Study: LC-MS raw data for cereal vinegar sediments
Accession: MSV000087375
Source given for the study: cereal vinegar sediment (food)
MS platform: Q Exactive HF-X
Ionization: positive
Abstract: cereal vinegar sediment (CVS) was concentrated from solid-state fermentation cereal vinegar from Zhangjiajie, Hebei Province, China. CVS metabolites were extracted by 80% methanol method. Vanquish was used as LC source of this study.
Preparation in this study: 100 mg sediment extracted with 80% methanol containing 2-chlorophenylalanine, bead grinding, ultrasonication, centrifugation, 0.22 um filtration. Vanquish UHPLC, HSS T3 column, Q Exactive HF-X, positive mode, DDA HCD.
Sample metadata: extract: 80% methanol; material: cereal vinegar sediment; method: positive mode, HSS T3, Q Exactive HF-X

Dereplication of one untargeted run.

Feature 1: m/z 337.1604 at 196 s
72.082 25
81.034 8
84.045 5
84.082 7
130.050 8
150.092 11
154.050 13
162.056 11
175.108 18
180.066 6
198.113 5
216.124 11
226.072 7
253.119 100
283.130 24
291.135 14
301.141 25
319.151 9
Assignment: Ion C13H25N2O8+, likely [M+H]+ of C13H24N2O8; structure open. Likely class: Carboxylic acids and derivatives. Confidence 0.99.
Peak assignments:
- m/z 319.151 C13H23N2O7+ loss of H2O
- m/z 301.141 C13H21N2O6+ loss of 2 H2O
- m/z 283.130 C13H19N2O5+ loss of 3 H2O
- m/z 253.119 C12H17N2O4+ loss of CH8O4
- m/z 226.072 C10H12NO5+
- m/z 216.124 C10H18NO4+
- m/z 198.113 C10H16NO3+
- m/z 180.066 C9H10NO3+
- m/z 175.108 C7H15N2O3+
- m/z 162.056 C9H8NO2+
- m/z 154.050 C7H8NO3+
- m/z 150.092 C9H12NO+
- m/z 130.050 C5H8NO3+
- m/z 84.082 C5H10N+
- m/z 84.045 C4H6NO+
- m/z 81.034 C5H5O+
- m/z 72.082 C4H10N+

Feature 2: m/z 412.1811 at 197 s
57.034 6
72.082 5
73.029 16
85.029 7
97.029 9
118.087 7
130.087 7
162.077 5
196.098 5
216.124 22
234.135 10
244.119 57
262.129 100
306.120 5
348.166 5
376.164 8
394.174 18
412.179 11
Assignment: Composition C16H30NO11+; not identified further. Likely class: Carboxylic acids and derivatives. Confidence 0.97.
Peak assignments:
- m/z 412.179 precursor
- m/z 394.174 C16H28NO10+ loss of H2O
- m/z 348.166 C15H26NO8+ loss of CH2O2 + H2O
- m/z 306.120 C12H20NO8+
- m/z 262.129 C11H20NO6+
- m/z 244.119 C11H18NO5+
- m/z 234.135 C10H20NO5+
- m/z 216.124 C10H18NO4+
- m/z 196.098 C10H14NO3+
- m/z 162.077 C6H12NO4+
- m/z 130.087 C6H12NO2+
- m/z 118.087 C5H12NO2+
- m/z 97.029 C5H5O2+
- m/z 85.029 C4H5O2+
- m/z 73.029 C3H5O2+
- m/z 72.082 C4H10N+
- m/z 57.034 C3H5O+

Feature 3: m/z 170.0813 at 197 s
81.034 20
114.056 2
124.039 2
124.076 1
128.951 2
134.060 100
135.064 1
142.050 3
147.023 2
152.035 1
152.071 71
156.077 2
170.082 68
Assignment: Composition C8H12NO3+; not identified further. Likely class: Pyridines and derivatives. Confidence 1.00.
Peak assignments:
- m/z 170.082 precursor
- m/z 152.071 C8H10NO2+ loss of H2O
- m/z 134.060 C8H8NO+ loss of 2 H2O
- m/z 81.034 C5H5O+ loss of C3H7NO2

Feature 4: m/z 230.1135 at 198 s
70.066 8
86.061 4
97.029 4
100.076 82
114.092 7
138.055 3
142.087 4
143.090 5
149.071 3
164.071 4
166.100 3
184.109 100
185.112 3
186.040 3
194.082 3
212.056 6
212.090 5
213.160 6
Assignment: Composition C9H16N3O4+; not identified further. Confidence 0.96.
Peak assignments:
- m/z 184.109 C8H14N3O2+ loss of CH2O2
- m/z 142.087 C7H12NO2+ loss of C2H4N2O2
- m/z 114.092 C6H12NO+
- m/z 100.076 C5H10NO+
- m/z 86.061 C4H8NO+
- m/z 70.066 C4H8N+

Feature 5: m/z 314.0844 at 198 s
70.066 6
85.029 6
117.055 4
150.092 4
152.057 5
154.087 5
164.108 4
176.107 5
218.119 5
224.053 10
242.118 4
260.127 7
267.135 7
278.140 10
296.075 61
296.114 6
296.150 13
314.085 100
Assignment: Composition C11H17NNaO8+; not identified further. Another ion of the same compound would help confirm this. Confidence 0.94.
Peak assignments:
- m/z 314.085 precursor
- m/z 296.075 C11H15NNaO7+ loss of H2O
- m/z 224.053 C8H11NNaO5+ loss of C3H6O3
- m/z 154.087 C8H12NO2+
- m/z 152.057 C4H10NO5+
- m/z 150.092 C9H12NO+
- m/z 117.055 C5H9O3+
- m/z 85.029 C4H5O2+
- m/z 70.066 C4H8N+

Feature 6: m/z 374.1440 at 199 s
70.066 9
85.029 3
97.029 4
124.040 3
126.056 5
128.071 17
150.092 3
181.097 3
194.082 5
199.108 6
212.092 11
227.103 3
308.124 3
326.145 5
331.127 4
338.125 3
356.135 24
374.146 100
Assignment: Ion formula probably C16H24NO9+. Confidence 0.52.
Peak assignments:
- m/z 374.146 precursor
- m/z 356.135 C16H22NO8+ loss of H2O
- m/z 338.125 C16H20NO7+ loss of 2 H2O
- m/z 331.127 C14H21NO8+•
- m/z 212.092 C10H14NO4+
- m/z 194.082 C10H12NO3+
- m/z 150.092 C9H12NO+
- m/z 128.071 C6H10NO2+
- m/z 126.056 C6H8NO2+
- m/z 124.040 C6H6NO2+
- m/z 97.029 C5H5O2+
- m/z 85.029 C4H5O2+
- m/z 70.066 C4H8N+

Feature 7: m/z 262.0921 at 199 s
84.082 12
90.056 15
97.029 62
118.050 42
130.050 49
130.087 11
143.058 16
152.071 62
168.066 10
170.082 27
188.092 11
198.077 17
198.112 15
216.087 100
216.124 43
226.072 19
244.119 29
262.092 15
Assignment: Composition C10H16NO7+; not identified further. Confidence 1.00.
Peak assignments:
- m/z 262.092 precursor
- m/z 226.072 C10H12NO5+ loss of 2 H2O
- m/z 216.087 C9H14NO5+ loss of CH2O2
- m/z 198.077 C9H12NO4+ loss of CH2O2 + H2O
- m/z 188.092 C8H14NO4+ loss of C2H2O3
- m/z 170.082 C8H12NO3+ loss of C2H4O4
- m/z 168.066 C8H10NO3+ loss of C2H6O4
- m/z 152.071 C8H10NO2+
- m/z 130.087 C6H12NO2+
- m/z 130.050 C5H8NO3+
- m/z 118.050 C4H8NO3+
- m/z 97.029 C5H5O2+
- m/z 90.056 C3H8NO2+
- m/z 84.082 C5H10N+

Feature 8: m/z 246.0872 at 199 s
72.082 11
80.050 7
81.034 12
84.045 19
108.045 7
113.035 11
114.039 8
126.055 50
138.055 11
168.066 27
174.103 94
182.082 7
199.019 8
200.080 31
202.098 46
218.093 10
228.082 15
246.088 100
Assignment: Ion formula probably C12H12N3O3+. Confidence 0.72.
Peak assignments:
- m/z 246.088 precursor
- m/z 218.093 C11H12N3O2+ loss of CO
- m/z 202.098 C11H12N3O+ loss of CO2
- m/z 174.103 C10H12N3+ loss of C2O3
- m/z 168.066 C8H10NO3+ loss of C4H2N2
- m/z 138.055 C7H8NO2+
- m/z 126.055 C6H8NO2+
- m/z 113.035 C4H5N2O2+
- m/z 108.045 C6H6NO+
- m/z 84.045 C4H6NO+
- m/z 81.034 C5H5O+
- m/z 80.050 C5H6N+

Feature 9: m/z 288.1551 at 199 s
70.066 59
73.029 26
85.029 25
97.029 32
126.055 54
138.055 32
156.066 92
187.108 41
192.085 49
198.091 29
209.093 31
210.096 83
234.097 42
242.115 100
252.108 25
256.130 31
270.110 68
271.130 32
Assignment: Ion C12H22N3O5+, likely [M+H]+ of C12H21N3O5; structure open. Confidence 0.97.
Peak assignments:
- m/z 271.130 C12H19N2O5+ loss of NH3
- m/z 256.130 C11H18N3O4+ loss of CH4O
- m/z 242.115 C10H16N3O4+ loss of C2H6O
- m/z 209.093 C10H13N2O3+ loss of C2H9NO2
- m/z 187.108 C8H15N2O3+
- m/z 156.066 C7H10NO3+
- m/z 138.055 C7H8NO2+
- m/z 126.055 C6H8NO2+
- m/z 97.029 C5H5O2+
- m/z 85.029 C4H5O2+
- m/z 73.029 C3H5O2+
- m/z 70.066 C4H8N+

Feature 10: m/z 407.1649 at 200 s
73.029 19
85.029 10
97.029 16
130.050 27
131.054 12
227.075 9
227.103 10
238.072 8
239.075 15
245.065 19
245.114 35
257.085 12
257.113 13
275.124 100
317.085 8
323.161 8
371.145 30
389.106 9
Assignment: Ion C16H27N2O10+, likely [M+H]+ of C16H26N2O10; structure open. Confidence 0.96.
Peak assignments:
- m/z 275.124 C11H19N2O6+
- m/z 257.113 C11H17N2O5+
- m/z 245.114 C10H17N2O5+
- m/z 227.103 C10H15N2O4+
- m/z 130.050 C5H8NO3+
- m/z 97.029 C5H5O2+
- m/z 85.029 C4H5O2+
- m/z 73.029 C3H5O2+

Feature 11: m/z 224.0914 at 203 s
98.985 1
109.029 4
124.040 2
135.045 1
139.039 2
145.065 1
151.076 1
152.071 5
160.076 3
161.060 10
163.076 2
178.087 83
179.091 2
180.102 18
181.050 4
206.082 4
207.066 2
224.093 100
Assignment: Composition C11H14NO4+; not identified further. Confidence 1.00.
Peak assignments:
- m/z 224.093 precursor
- m/z 206.082 C11H12NO3+ loss of H2O
- m/z 181.050 C9H9O4+ loss of C2H5N
- m/z 180.102 C10H14NO2+ loss of CO2
- m/z 178.087 C10H12NO2+ loss of CH2O2
- m/z 161.060 C10H9O2+ loss of CH5NO2
- m/z 152.071 C8H10NO2+ loss of C3H4O2
- m/z 109.029 C6H5O2+

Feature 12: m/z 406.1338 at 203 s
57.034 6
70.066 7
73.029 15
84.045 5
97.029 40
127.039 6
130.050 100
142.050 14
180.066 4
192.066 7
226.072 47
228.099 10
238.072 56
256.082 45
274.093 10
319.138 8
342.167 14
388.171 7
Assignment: Composition C16H24NO11+; not identified further. Confidence 0.95.
Peak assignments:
- m/z 274.093 C11H16NO7+
- m/z 256.082 C11H14NO6+
- m/z 238.072 C11H12NO5+
- m/z 226.072 C10H12NO5+
- m/z 192.066 C10H10NO3+
- m/z 180.066 C9H10NO3+
- m/z 142.050 C6H8NO3+
- m/z 130.050 C5H8NO3+
- m/z 127.039 C6H7O3+
- m/z 97.029 C5H5O2+
- m/z 84.045 C4H6NO+
- m/z 73.029 C3H5O2+
- m/z 70.066 C4H8N+
- m/z 57.034 C3H5O+

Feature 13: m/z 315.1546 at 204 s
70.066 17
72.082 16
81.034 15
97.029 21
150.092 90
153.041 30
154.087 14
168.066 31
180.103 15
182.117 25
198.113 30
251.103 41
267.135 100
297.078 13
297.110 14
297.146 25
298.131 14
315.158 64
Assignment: Ion formula probably C14H23N2O6+. Confidence 0.56.
Peak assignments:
- m/z 315.158 precursor
- m/z 297.146 C14H21N2O5+ loss of H2O
- m/z 267.135 C13H19N2O4+ loss of CH4O2
- m/z 251.103 C12H15N2O4+ loss of C2H8O2
- m/z 198.113 C10H16NO3+
- m/z 182.117 C10H16NO2+
- m/z 180.103 C10H14NO2+
- m/z 168.066 C8H10NO3+
- m/z 154.087 C8H12NO2+
- m/z 150.092 C9H12NO+
- m/z 97.029 C5H5O2+
- m/z 81.034 C5H5O+
- m/z 72.082 C4H10N+
- m/z 70.066 C4H8N+

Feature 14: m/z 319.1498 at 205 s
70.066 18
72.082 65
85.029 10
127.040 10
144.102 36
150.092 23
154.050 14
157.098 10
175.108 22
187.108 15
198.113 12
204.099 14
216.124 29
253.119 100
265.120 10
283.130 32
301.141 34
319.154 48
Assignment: Composition C13H23N2O7+; not identified further. Likely class: Carboxylic acids and derivatives. Confidence 0.99.
Peak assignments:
- m/z 319.154 precursor
- m/z 301.141 C13H21N2O6+ loss of H2O
- m/z 283.130 C13H19N2O5+ loss of 2 H2O
- m/z 265.120 C13H17N2O4+ loss of 3 H2O
- m/z 253.119 C12H17N2O4+ loss of CH6O3
- m/z 216.124 C10H18NO4+
- m/z 198.113 C10H16NO3+
- m/z 187.108 C8H15N2O3+
- m/z 175.108 C7H15N2O3+
- m/z 157.098 C7H13N2O2+
- m/z 154.050 C7H8NO3+
- m/z 150.092 C9H12NO+
- m/z 144.102 C7H14NO2+
- m/z 127.040 C6H7O3+
- m/z 85.029 C4H5O2+
- m/z 72.082 C4H10N+
- m/z 70.066 C4H8N+

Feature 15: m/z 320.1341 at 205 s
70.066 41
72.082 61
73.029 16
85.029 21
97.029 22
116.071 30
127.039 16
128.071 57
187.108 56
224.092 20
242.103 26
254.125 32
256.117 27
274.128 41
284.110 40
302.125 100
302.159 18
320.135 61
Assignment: Composition C13H22NO8+; not identified further. Likely class: Carboxylic acids and derivatives. Confidence 0.99.
Peak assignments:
- m/z 320.135 precursor
- m/z 302.125 C13H20NO7+ loss of H2O
- m/z 254.125 C9H20NO7+ loss of C4H2O
- m/z 242.103 C11H16NO5+ loss of C2H6O3
- m/z 224.092 C11H14NO4+ loss of C2H8O4
- m/z 128.071 C6H10NO2+
- m/z 127.039 C6H7O3+
- m/z 116.071 C5H10NO2+
- m/z 97.029 C5H5O2+
- m/z 85.029 C4H5O2+
- m/z 73.029 C3H5O2+
- m/z 72.082 C4H10N+
- m/z 70.066 C4H8N+

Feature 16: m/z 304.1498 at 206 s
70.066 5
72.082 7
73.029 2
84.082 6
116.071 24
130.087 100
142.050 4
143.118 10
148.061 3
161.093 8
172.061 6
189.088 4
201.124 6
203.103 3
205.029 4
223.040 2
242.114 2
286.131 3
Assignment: Ion C12H22N3O6+, likely [M+H]+ of C12H21N3O6; structure open. Confidence 0.98.
Peak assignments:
- m/z 201.124 C9H17N2O3+
- m/z 172.061 C7H10NO4+
- m/z 161.093 C6H13N2O3+
- m/z 143.118 C7H15N2O+
- m/z 130.087 C6H12NO2+
- m/z 116.071 C5H10NO2+
- m/z 84.082 C5H10N+
- m/z 72.082 C4H10N+
- m/z 70.066 C4H8N+

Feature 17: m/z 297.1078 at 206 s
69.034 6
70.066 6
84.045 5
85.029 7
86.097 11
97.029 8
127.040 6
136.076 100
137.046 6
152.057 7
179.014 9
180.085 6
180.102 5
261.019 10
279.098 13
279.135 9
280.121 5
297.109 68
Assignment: Formula C13H16N2O6 ([M+H]+), rings plus double bonds: 7. No structure assigned.
Peak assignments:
- m/z 297.109 precursor
- m/z 279.098 C13H15N2O5+ loss of H2O
- m/z 180.102 C10H14NO2+
- m/z 152.057 C4H10NO5+
- m/z 136.076 C8H10NO+
- m/z 127.040 C6H7O3+
- m/z 97.029 C5H5O2+
- m/z 86.097 C5H12N+
- m/z 85.029 C4H5O2+
- m/z 84.045 C4H6NO+
- m/z 70.066 C4H8N+
- m/z 69.034 C4H5O+

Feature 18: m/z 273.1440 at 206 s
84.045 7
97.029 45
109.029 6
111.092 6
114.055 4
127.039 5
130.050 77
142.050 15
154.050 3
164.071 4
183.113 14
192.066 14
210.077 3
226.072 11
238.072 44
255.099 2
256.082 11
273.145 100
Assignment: Composition C12H21N2O5+; not identified further. Another ion of the same compound would help confirm this. Confidence 0.91.
Peak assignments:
- m/z 273.145 precursor
- m/z 210.077 C10H12NO4+ loss of C2H9NO
- m/z 192.066 C10H10NO3+ loss of C2H11NO2
- m/z 183.113 C9H15N2O2+ loss of C3H6O3
- m/z 164.071 C9H10NO2+
- m/z 154.050 C7H8NO3+
- m/z 142.050 C6H8NO3+
- m/z 130.050 C5H8NO3+
- m/z 127.039 C6H7O3+
- m/z 114.055 C5H8NO2+
- m/z 111.092 C6H11N2+
- m/z 109.029 C6H5O2+
- m/z 97.029 C5H5O2+
- m/z 84.045 C4H6NO+

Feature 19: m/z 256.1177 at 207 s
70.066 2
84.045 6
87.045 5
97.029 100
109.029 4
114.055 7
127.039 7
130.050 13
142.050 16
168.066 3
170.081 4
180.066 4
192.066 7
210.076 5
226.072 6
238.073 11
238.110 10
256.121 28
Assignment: Composition C12H18NO5+; not identified further. Confidence 0.98.
Peak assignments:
- m/z 256.121 precursor
- m/z 226.072 C10H12NO5+ loss of C2H6
- m/z 210.076 C10H12NO4+ loss of C2H6O
- m/z 192.066 C10H10NO3+ loss of C2H8O2
- m/z 180.066 C9H10NO3+ loss of C3H8O2
- m/z 170.081 C8H12NO3+ loss of C4H6O2
- m/z 142.050 C6H8NO3+
- m/z 130.050 C5H8NO3+
- m/z 127.039 C6H7O3+
- m/z 114.055 C5H8NO2+
- m/z 97.029 C5H5O2+
- m/z 87.045 C4H7O2+
- m/z 84.045 C4H6NO+

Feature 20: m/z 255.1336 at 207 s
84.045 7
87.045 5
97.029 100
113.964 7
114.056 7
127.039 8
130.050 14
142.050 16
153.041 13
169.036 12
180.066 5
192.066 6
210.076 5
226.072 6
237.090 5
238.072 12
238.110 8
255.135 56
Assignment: Composition C12H19N2O4+; not identified further. Confidence 0.97.
Peak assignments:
- m/z 255.135 precursor
- m/z 210.076 C10H12NO4+ loss of C2H7N
- m/z 192.066 C10H10NO3+ loss of C2H9NO
- m/z 180.066 C9H10NO3+ loss of C3H9NO
- m/z 142.050 C6H8NO3+
- m/z 130.050 C5H8NO3+
- m/z 127.039 C6H7O3+
- m/z 114.056 C5H8NO2+
- m/z 97.029 C5H5O2+
- m/z 87.045 C4H7O2+
- m/z 84.045 C4H6NO+

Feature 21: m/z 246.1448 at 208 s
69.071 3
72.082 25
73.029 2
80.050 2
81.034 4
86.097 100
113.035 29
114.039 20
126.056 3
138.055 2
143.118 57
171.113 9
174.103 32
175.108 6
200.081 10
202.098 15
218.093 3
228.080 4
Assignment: Ion C10H20N3O4+, likely [M+H]+ of C10H19N3O4; structure open. Confidence 0.99.
Peak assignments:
- m/z 200.081 C8H12N2O4+•
- m/z 174.103 C10H12N3+ loss of H8O4
- m/z 171.113 C8H15N2O2+ loss of C2H5NO2
- m/z 143.118 C7H15N2O+
- m/z 113.035 C4H5N2O2+
- m/z 86.097 C5H12N+
- m/z 72.082 C4H10N+

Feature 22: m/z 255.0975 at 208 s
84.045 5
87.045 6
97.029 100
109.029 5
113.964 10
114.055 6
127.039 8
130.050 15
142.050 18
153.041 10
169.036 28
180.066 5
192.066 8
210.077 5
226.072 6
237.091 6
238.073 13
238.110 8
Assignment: Composition C11H15N2O5+; not identified further. Confidence 0.99.
Peak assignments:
- m/z 238.073 C11H12NO5+ loss of NH3
- m/z 226.072 C10H12NO5+ loss of CH3N
- m/z 210.077 C10H12NO4+ loss of CH3NO
- m/z 192.066 C10H10NO3+ loss of CH5NO2
- m/z 180.066 C9H10NO3+ loss of C2H5NO2
- m/z 142.050 C6H8NO3+
- m/z 130.050 C5H8NO3+
- m/z 127.039 C6H7O3+
- m/z 114.055 C5H8NO2+
- m/z 109.029 C6H5O2+
- m/z 97.029 C5H5O2+
- m/z 87.045 C4H7O2+
- m/z 84.045 C4H6NO+

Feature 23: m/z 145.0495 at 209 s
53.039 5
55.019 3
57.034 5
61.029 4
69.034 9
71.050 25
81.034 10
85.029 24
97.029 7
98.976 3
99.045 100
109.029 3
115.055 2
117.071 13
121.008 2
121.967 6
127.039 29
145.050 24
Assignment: Level 3: related to the [M+H-H2O]+ ion of Monomethyl glutaric acid, COC(=O)CCCC(=O)O, with +O (+15.9949 Da). Ion formula C6H9O4+. Probably an extra oxygen (hydroxylated or oxidized form); the site is not known. The scaffold is a hypothesis.
Peak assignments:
- m/z 145.050 precursor
- m/z 127.039 C6H7O3+ loss of H2O
- m/z 99.045 C5H7O2+ loss of CH2O2
- m/z 97.029 C5H5O2+ loss of CH4O2
- m/z 85.029 C4H5O2+ loss of C2H4O2
- m/z 81.034 C5H5O+ loss of CH2O2 + H2O
- m/z 71.050 C4H7O+ loss of C2H2O3
- m/z 69.034 C4H5O+ loss of C2H4O3
- m/z 61.029 C2H5O2+ loss of C4H4O2
- m/z 57.034 C3H5O+ loss of C3H4O3
- m/z 55.019 C3H3O+ loss of C3H6O3
- m/z 53.039 C4H5+ loss of C2H4O4

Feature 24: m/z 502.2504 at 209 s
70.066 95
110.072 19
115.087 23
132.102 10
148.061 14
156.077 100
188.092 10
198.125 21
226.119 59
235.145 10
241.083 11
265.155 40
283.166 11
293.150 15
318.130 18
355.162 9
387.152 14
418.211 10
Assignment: Ion C21H36N5O9+, likely [M+H]+ of C21H35N5O9; structure open. Confidence 0.98.
Peak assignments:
- m/z 418.211 C20H28N5O5+ loss of CH8O4
- m/z 387.152 C15H23N4O8+
- m/z 355.162 C15H23N4O6+
- m/z 293.150 C15H21N2O4+
- m/z 283.166 C14H23N2O4+
- m/z 265.155 C14H21N2O3+
- m/z 241.083 C10H13N2O5+
- m/z 235.145 C13H19N2O2+
- m/z 226.119 C10H16N3O3+
- m/z 198.125 C9H16N3O2+
- m/z 188.092 C8H14NO4+
- m/z 156.077 C6H10N3O2+
- m/z 148.061 C5H10NO4+
- m/z 132.102 C6H14NO2+
- m/z 115.087 C5H11N2O+
- m/z 110.072 C5H8N3+
- m/z 70.066 C4H8N+

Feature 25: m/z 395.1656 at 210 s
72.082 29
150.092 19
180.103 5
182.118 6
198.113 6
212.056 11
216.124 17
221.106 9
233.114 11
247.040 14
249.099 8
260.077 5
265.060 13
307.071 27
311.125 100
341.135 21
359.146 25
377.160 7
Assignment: Ion C15H27N2O10+, likely [M+H]+ of C15H26N2O10; structure open. Confidence 0.96.
Peak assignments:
- m/z 359.146 C15H23N2O8+ loss of 2 H2O
- m/z 341.135 C15H21N2O7+ loss of 3 H2O
- m/z 311.125 C14H19N2O6+ loss of CH8O4
- m/z 265.060 C12H11NO6+•
- m/z 260.077 C10H14NO7+
- m/z 233.114 C9H17N2O5+
- m/z 216.124 C10H18NO4+
- m/z 212.056 C9H10NO5+
- m/z 198.113 C10H16NO3+
- m/z 182.118 C10H16NO2+
- m/z 180.103 C10H14NO2+
- m/z 150.092 C9H12NO+
- m/z 72.082 C4H10N+

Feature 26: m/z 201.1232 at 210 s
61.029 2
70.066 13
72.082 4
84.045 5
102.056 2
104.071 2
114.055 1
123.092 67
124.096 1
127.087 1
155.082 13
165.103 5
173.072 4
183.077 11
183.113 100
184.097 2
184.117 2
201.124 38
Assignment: Composition C9H17N2O3+; not identified further. Confidence 1.00.
Peak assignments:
- m/z 201.124 precursor
- m/z 183.113 C9H15N2O2+ loss of H2O
- m/z 165.103 C9H13N2O+ loss of 2 H2O
- m/z 155.082 C7H11N2O2+ loss of C2H6O
- m/z 123.092 C7H11N2+ loss of C2H6O3
- m/z 84.045 C4H6NO+
- m/z 72.082 C4H10N+
- m/z 70.066 C4H8N+

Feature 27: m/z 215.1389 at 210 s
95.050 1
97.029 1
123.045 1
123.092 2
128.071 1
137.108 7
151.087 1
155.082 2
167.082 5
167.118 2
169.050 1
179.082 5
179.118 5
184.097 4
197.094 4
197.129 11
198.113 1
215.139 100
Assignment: Ion C10H19N2O3+, likely [M+H]+ of C10H18N2O3; structure open. Confidence 0.84.
Peak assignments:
- m/z 215.139 precursor
- m/z 198.113 C10H16NO3+ loss of NH3
- m/z 197.129 C10H17N2O2+ loss of H2O
- m/z 184.097 C9H14NO3+ loss of CH5N
- m/z 179.118 C10H15N2O+ loss of 2 H2O
- m/z 167.118 C9H15N2O+ loss of CH4O2
- m/z 167.082 C8H11N2O2+ loss of C2H8O
- m/z 155.082 C7H11N2O2+ loss of C3H8O
- m/z 151.087 C8H11N2O+ loss of C2H8O2
- m/z 137.108 C8H13N2+ loss of C2H6O3
- m/z 128.071 C6H10NO2+ loss of C4H9NO
- m/z 123.092 C7H11N2+ loss of C3H8O3
- m/z 123.045 C7H7O2+ loss of C3H12N2O
- m/z 97.029 C5H5O2+
- m/z 95.050 C6H7O+
Candidates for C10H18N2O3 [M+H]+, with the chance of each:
- Dethiobiotin, CC1NC(=O)NC1CCCCCC(=O)O: 0.45
- 2-amino-4-pyrrolidin-1-yl-6,8-dioxabicyclo[3.2.1]octan-3-ol, NC1C2COC(O2)C(N2CCCC2)C1O: 0.04
- other: 0.51

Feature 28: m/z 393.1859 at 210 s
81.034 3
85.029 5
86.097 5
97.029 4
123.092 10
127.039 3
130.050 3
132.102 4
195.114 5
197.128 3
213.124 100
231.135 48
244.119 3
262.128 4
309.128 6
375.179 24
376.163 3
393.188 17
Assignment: Ion C16H29N2O9+, likely [M+H]+ of C16H28N2O9; structure open. Confidence 0.85.
Peak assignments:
- m/z 393.188 precursor
- m/z 375.179 C16H27N2O8+ loss of H2O
- m/z 231.135 C10H19N2O4+
- m/z 213.124 C10H17N2O3+
- m/z 195.114 C10H15N2O2+
- m/z 123.092 C7H11N2+
- m/z 86.097 C5H12N+
- m/z 85.029 C4H5O2+

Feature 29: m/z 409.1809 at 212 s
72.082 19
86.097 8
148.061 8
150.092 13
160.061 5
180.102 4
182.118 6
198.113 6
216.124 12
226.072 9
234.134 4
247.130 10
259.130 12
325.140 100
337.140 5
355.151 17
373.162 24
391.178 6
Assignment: Ion C16H29N2O10+, likely [M+H]+ of C16H28N2O10; structure open. Likely class: Carboxylic acids and derivatives. Confidence 0.95.
Peak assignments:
- m/z 373.162 C16H25N2O8+ loss of 2 H2O
- m/z 355.151 C16H23N2O7+ loss of 3 H2O
- m/z 337.140 C16H21N2O6+ loss of H8O4
- m/z 325.140 C15H21N2O6+ loss of CH8O4
- m/z 259.130 C11H19N2O5+
- m/z 247.130 C10H19N2O5+
- m/z 216.124 C10H18NO4+
- m/z 198.113 C10H16NO3+
- m/z 182.118 C10H16NO2+
- m/z 160.061 C6H10NO4+
- m/z 150.092 C9H12NO+
- m/z 148.061 C5H10NO4+
- m/z 86.097 C5H12N+
- m/z 72.082 C4H10N+
Candidates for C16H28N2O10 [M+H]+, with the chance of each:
- N-(1-deoxyfructos-1-yl)-valyl-glutamate, CC(C)C(NCC1(O)OCC(O)C(O)C1O)C(=O)NC(CCC(=O)O)C(=O)O: 0.11
- N-(1-deoxyfructos-1-yl)-isoleucyl-aspartate, CCC(C)C(NCC1(O)OCC(O)C(O)C1O)C(=O)NC(CC(=O)O)C(=O)O: 0.03
- CC(C)C(NCC(=O)C(O)C(O)C(O)CO)C(=O)NC(CCC(=O)O)C(=O)O (in silico): 0.03
- other: 0.83
